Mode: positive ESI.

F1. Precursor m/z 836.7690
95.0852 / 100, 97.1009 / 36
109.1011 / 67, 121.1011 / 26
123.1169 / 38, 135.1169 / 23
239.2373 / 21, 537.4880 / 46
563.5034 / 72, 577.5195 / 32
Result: triacylglycerol; TG 49:1; C52H98O6; [M+NH4]+. It comes off at 71.7 min.
Peak formulas, by exact mass: 577.5195 = C37H69O4+; 563.5034 = C36H67O4+; 537.4880 = C34H65O4+; 239.2373 = C16H31O+; 135.1169 = C10H15+; 123.1169 = C9H15+; 121.1011 = C9H13+; 109.1011 = C8H13+; 97.1009 = C7H13+; 95.0852 = C7H11+

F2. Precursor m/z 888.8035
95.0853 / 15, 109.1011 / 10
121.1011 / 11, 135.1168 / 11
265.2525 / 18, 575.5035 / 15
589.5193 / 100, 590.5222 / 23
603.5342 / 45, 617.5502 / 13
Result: triacylglycerol; TG 53:3; C56H102O6; [M+NH4]+. It comes off at 71.7 min.
Peak formulas, by exact mass: 617.5502 = C40H73O4+; 603.5342 = C39H71O4+; 589.5193 = C38H69O4+; 575.5035 = C37H67O4+; 265.2525 = C18H33O+; 135.1168 = C10H15+; 121.1011 = C9H13+; 109.1011 = C8H13+; 95.0853 = C7H11+

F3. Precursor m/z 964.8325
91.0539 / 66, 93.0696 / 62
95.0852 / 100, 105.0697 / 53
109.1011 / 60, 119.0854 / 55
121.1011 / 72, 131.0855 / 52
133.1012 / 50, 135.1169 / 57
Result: C62H110NO6+; most likely C62H106O6 as [M+NH4]+. No structure assigned. It comes off at 71.9 min.
Peak formulas, by exact mass: 135.1169 = C10H15+; 133.1012 = C10H13+; 131.0855 = C10H11+; 121.1011 = C9H13+; 119.0854 = C9H11+; 109.1011 = C8H13+; 105.0697 = C8H9+; 95.0852 = C7H11+; 93.0696 = C7H9+; 91.0539 = C7H7+

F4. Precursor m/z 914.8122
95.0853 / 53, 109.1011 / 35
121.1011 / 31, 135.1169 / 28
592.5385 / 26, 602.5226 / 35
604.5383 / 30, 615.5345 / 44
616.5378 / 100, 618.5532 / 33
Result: [M+NH4]+ of TG 55:4, C58H104O6 (rule-based lipid annotation). Only the total of carbons and double bonds is known. It comes off at 71.9 min.
Peak formulas, by exact mass: 615.5345 = C40H71O4+; 135.1169 = C10H15+; 121.1011 = C9H13+; 109.1011 = C8H13+; 95.0853 = C7H11+

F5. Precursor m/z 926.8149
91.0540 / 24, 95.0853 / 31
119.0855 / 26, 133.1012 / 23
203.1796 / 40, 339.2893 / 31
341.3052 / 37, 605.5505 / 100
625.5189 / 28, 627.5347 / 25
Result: Level 3: TG 56:5 | C59H104O6 | [M+NH4]+. It comes off at 72.1 min.
Peak formulas, by exact mass: 627.5347 = C41H71O4+; 625.5189 = C41H69O4+; 605.5505 = C39H73O4+; 341.3052 = C21H41O3+; 339.2893 = C21H39O3+; 203.1796 = C15H23+; 133.1012 = C10H13+; 119.0855 = C9H11+; 95.0853 = C7H11+; 91.0540 = C7H7+

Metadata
Species: Homo sapiens
Acquired on: LTQ Orbitrap Velos
Study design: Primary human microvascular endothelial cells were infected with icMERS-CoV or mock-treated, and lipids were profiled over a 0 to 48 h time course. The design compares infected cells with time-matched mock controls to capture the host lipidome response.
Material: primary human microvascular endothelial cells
Time: 24 h
Method: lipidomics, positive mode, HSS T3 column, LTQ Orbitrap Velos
Treatment: icMERS-CoV infection
Extract: MPLEx chloroform phase (lipids)
Project: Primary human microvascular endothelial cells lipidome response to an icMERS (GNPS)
